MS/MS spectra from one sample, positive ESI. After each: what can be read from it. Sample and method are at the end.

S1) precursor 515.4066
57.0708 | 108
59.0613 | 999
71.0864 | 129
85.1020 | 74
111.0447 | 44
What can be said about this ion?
The ion is C28H55N2O6+. Another ion of the same compound would help confirm this. Retention time: 264 s.
Peak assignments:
- 57.0708 = C4H9+
- 59.0613 = C2H7N2+
- 71.0864 = C5H11+
- 85.1020 = C6H13+
- 111.0447 = C6H7O2+

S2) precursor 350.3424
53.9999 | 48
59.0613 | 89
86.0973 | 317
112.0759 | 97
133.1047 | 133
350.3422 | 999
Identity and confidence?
The ion is C23H44NO+. Retention time: 762 s.
Peak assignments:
- 86.0973 = C5H12N+
- 112.0759 = C6H10NO+
- 350.3422 = precursor

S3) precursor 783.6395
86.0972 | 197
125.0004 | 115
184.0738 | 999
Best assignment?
Level 3: SM 40:3;O2 | C45H87N2O6P | [M+H]+. Sum composition; the individual chains are not resolved. Retention time: 569 s.
Peak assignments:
- 86.0972 = C5H12N+
- 125.0004 = C2H6O4P+
- 184.0738 = C5H15NO4P+

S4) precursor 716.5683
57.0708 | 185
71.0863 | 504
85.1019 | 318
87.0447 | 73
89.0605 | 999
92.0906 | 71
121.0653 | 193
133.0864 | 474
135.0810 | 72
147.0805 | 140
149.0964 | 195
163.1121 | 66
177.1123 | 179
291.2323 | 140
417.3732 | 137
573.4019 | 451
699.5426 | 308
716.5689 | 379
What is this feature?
The ion is C40H78NO9+. Class: Phenol ethers. Retention time: 253 s.
Peak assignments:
- 57.0708 = C4H9+
- 71.0863 = C5H11+
- 85.1019 = C6H13+
- 87.0447 = C4H7O2+
- 121.0653 = C8H9O+
- 135.0810 = C9H11O+
- 147.0805 = C10H11O+
- 149.0964 = C10H13O+
- 163.1121 = C11H15O+
- 291.2323 = C19H31O2+
- 573.4019 = C31H57O9+ (loss of C9H21N)
- 699.5426 = C40H75O9+ (loss of NH3)
- 716.5689 = precursor

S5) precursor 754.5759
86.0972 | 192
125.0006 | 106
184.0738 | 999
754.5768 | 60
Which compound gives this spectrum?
Ion formula probably C43H81NO7P+. Retention time: 468 s.
Peak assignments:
- 86.0972 = C5H12N+
- 125.0006 = C2H6O4P+
- 184.0738 = C5H15NO4P+
- 754.5768 = precursor

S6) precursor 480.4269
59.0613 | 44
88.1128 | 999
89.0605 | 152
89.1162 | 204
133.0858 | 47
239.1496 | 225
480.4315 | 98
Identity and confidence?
The ion is C26H58NO6+. Retention time: 148 s.
Peak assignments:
- 239.1496 = C10H23O6+
- 480.4315 = precursor

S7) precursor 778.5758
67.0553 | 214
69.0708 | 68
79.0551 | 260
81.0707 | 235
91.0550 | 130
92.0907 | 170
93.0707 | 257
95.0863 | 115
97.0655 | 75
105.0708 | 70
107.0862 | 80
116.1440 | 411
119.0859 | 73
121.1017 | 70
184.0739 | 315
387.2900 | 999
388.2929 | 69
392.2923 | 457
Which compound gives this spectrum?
C45H81NO7P+; most likely C45H80NO7P as [M+H]+. No structure assigned. Class: Glycerophospholipids. Retention time: 645 s.
Peak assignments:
- 67.0553 = C5H7+
- 69.0708 = C5H9+
- 79.0551 = C6H7+
- 81.0707 = C6H9+
- 91.0550 = C7H7+
- 93.0707 = C7H9+
- 95.0863 = C7H11+
- 97.0655 = C6H9O+
- 105.0708 = C8H9+
- 107.0862 = C8H11+
- 116.1440 = C7H18N+
- 119.0859 = C9H11+
- 121.1017 = C9H13+
- 184.0739 = C5H15NO4P+
- 387.2900 = C25H39O3+

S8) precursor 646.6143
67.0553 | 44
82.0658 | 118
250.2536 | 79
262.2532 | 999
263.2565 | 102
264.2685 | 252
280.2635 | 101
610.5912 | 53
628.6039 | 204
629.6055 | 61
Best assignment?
C42H80NO3+; most likely C42H79NO3 as [M+H]+. No structure assigned. Class: Sphingolipids. Retention time: 675 s.
Peak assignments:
- 67.0553 = C5H7+
- 82.0658 = C5H8N+
- 250.2536 = C17H32N+
- 262.2532 = C18H32N+
- 628.6039 = C42H78NO2+ (loss of H2O)

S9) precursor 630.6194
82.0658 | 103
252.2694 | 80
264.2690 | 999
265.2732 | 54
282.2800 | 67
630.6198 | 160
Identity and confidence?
[M+H-H2O]+ of Cer 18:1;O2/24:1, C42H81NO3 (rule-based lipid annotation). Double-bond positions are not determined. Retention time: 696 s.
Peak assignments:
- 82.0658 = C5H8N+
- 252.2694 = C17H34N+
- 264.2690 = C18H34N+
- 282.2800 = C18H36NO+
- 630.6198 = precursor

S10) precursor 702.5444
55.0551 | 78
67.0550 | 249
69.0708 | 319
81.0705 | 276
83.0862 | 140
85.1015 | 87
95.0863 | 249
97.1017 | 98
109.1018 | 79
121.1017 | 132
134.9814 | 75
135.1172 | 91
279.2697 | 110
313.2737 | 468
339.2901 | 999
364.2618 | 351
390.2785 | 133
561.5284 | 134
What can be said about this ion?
Lipid PE O-34:2 (C39H76NO7P, [M+H]+); chains and positions are not fixed. Retention time: 629 s.
Peak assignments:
- 55.0551 = C4H7+
- 67.0550 = C5H7+
- 69.0708 = C5H9+
- 81.0705 = C6H9+
- 83.0862 = C6H11+
- 85.1015 = C6H13+
- 95.0863 = C7H11+
- 97.1017 = C7H13+
- 109.1018 = C8H13+
- 121.1017 = C9H13+
- 135.1172 = C10H15+
- 279.2697 = C19H35O+
- 339.2901 = C21H39O3+
- 364.2618 = C18H39NO4P+
- 390.2785 = C20H41NO4P+
- 561.5284 = C37H69O3+ (loss of C2H8NO4P)

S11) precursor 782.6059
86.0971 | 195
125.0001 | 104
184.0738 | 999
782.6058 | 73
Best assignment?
Ion formula probably C45H85NO7P+. Retention time: 571 s.
Peak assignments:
- 86.0971 = C5H12N+
- 125.0001 = C2H6O4P+
- 184.0738 = C5H15NO4P+
- 782.6058 = precursor

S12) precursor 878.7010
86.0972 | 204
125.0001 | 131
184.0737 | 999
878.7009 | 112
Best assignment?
Lipid PC O-44:5 (C52H96NO7P, [M+H]+); chains and positions are not fixed. Retention time: 684 s.
Peak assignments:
- 86.0972 = C5H12N+
- 125.0001 = C2H6O4P+
- 184.0737 = C5H15NO4P+
- 878.7009 = precursor

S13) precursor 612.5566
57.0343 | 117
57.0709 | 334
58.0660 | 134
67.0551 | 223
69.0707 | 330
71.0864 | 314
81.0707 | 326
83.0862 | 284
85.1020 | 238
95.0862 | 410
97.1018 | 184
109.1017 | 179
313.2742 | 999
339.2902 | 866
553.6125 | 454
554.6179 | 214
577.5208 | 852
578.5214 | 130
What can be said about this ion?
The ion is C37H74NO5+. Class: Glycerolipids. Retention time: 667 s.
Peak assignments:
- 57.0343 = C3H5O+
- 57.0709 = C4H9+
- 67.0551 = C5H7+
- 69.0707 = C5H9+
- 71.0864 = C5H11+
- 81.0707 = C6H9+
- 83.0862 = C6H11+
- 85.1020 = C6H13+
- 95.0862 = C7H11+
- 97.1018 = C7H13+
- 109.1017 = C8H13+
- 313.2742 = C19H37O3+
- 339.2902 = C21H39O3+
- 577.5208 = C37H69O4+ (loss of H2O + NH3)

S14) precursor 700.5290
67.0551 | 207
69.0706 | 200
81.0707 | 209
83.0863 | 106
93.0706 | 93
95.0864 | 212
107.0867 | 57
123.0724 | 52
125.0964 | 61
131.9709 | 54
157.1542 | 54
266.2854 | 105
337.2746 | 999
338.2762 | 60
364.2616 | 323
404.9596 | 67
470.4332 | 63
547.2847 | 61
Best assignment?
The ion is C39H75NO7P+. Class: Glycerophospholipids. Retention time: 550 s.
Peak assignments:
- 67.0551 = C5H7+
- 69.0706 = C5H9+
- 81.0707 = C6H9+
- 83.0863 = C6H11+
- 93.0706 = C7H9+
- 95.0864 = C7H11+
- 107.0867 = C8H11+
- 125.0964 = C8H13O+
- 266.2854 = C18H36N+
- 337.2746 = C21H37O3+
- 364.2616 = C18H39NO4P+

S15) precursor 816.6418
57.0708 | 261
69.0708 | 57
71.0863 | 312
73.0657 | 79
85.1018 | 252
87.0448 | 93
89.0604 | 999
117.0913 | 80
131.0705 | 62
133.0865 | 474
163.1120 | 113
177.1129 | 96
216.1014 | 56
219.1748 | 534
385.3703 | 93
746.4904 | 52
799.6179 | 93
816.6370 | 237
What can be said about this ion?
C42H90NO13+; most likely C42H86O13 as [M+NH4]+. No structure assigned. Class: Organooxygen compounds. Retention time: 243 s.
Possible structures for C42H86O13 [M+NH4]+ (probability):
- CCCCCCCCCCCCCCCCCCOCCOCCOCCOCCOCCOCCOCCOCCOCCOCCOCCOCCO, p=49%
- none of these, p=51%
Peak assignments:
- 57.0708 = C4H9+
- 69.0708 = C5H9+
- 71.0863 = C5H11+
- 73.0657 = C4H9O+
- 85.1018 = C6H13+
- 87.0448 = C4H7O2+
- 89.0604 = C4H9O2+
- 117.0913 = C6H13O2+
- 131.0705 = C6H11O3+
- 133.0865 = C6H13O3+
- 163.1120 = C11H15O+
- 177.1129 = C8H17O4+
- 219.1748 = C15H23O+
- 385.3703 = C24H49O3+
- 799.6179 = C42H87O13+ (loss of NH3)
- 816.6370 = precursor

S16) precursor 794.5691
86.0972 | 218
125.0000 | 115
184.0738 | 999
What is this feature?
The ion is C45H81NO8P+. Class: Glycerophospholipids. Retention time: 433 s.
Peak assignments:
- 86.0972 = C5H12N+
- 125.0000 = C2H6O4P+
- 184.0738 = C5H15NO4P+

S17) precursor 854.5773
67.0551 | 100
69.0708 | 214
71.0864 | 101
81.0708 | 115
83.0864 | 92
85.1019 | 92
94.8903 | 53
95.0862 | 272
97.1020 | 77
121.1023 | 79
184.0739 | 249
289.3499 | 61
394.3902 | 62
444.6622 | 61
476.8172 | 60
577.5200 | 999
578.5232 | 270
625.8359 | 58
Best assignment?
The ion is C43H85NO13P+. Class: Glycerophospholipids. Retention time: 457 s.
Peak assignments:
- 67.0551 = C5H7+
- 69.0708 = C5H9+
- 71.0864 = C5H11+
- 81.0708 = C6H9+
- 83.0864 = C6H11+
- 85.1019 = C6H13+
- 95.0862 = C7H11+
- 97.1020 = C7H13+
- 121.1023 = C9H13+
- 184.0739 = C5H15NO4P+
- 577.5200 = C37H69O4+

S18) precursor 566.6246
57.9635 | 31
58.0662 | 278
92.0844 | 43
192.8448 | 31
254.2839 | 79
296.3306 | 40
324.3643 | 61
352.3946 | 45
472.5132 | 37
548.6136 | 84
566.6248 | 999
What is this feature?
The ion is C38H80NO+. Retention time: 679 s.
Peak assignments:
- 58.0662 = C3H8N+
- 324.3643 = C22H46N+
- 352.3946 = C24H50N+
- 548.6136 = C38H78N+ (loss of H2O)
- 566.6248 = precursor

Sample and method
Source: Homo sapiens
Method: positive mode (ESI+)
Extract: chloroform/methanol (2:1)
Material: plasma
Dataset: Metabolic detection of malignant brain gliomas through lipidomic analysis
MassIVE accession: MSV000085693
